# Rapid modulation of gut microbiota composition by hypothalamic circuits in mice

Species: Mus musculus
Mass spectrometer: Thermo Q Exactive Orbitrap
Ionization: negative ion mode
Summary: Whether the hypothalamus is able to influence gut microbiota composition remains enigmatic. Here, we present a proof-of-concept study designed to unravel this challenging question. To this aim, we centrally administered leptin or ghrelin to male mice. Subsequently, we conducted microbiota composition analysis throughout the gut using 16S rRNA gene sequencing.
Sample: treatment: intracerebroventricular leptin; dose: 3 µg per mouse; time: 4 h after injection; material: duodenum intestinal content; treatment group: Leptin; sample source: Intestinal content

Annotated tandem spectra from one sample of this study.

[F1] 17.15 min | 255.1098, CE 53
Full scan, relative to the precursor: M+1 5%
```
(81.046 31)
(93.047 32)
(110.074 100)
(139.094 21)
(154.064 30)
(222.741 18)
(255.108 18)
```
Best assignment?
Ion C10H15N4O4-, likely [M-H]- of C10H16N4O4; structure open. Estimated probability 0.96.
Possible structures for C10H16N4O4 [M-H]- (probability): Thr-His, CC(O)C(N)C(=O)NC(Cc1cnc[nH]1)C(=O)O, p=11%; not listed, p=89%

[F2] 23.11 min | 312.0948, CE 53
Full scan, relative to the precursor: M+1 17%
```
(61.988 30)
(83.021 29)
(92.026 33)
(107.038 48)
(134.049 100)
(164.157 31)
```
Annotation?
Composition C11H14N5O6-; not identified further. Estimated probability 0.99.

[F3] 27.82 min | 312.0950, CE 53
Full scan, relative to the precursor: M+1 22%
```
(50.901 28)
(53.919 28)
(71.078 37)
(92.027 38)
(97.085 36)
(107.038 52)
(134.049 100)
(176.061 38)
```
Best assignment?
Composition C11H14N5O6-; not identified further. Estimated probability 0.99.
Possible structures for C10H13N5O4 [M+HCOO]- (probability): Adenosine, Nc1ncnc2c1ncn2C1OC(CO)C(O)C1O, p=30%; 2-(6-aminopurin-9-yl)-3,4-bis(hydroxymethyl)oxetan-3-ol, Nc1ncnc2c1ncn2C1OC(CO)C1(O)CO, p=4%; Nc1nncc2c1ncn2C1OC(CO)C(O)C1O, p=3%; not listed, p=63%

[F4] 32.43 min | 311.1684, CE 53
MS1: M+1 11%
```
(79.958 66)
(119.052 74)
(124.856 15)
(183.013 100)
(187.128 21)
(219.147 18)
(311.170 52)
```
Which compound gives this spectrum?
Ion C17H27O3S-, likely [M-H]- of C17H28O3S; structure open. Class: Benzene and substituted derivatives. Estimated probability 0.96.
Possible structures for C17H28O3S [M-H]- (probability): C11-LAS, CCCCCCC(CCCC)c1ccc(S(=O)(=O)O)cc1, p=11%; 4-undecan-3-ylbenzenesulfonic acid, CCCCCCCCC(CC)c1ccc(S(=O)(=O)O)cc1, p=7%; 4-undecan-6-ylbenzenesulfonic acid, CCCCCC(CCCCC)c1ccc(S(=O)(=O)O)cc1, p=5%; 4-undecan-4-ylbenzenesulfonic acid, CCCCCCCC(CCC)c1ccc(S(=O)(=O)O)cc1 (in silico), p=5%; not listed, p=72%
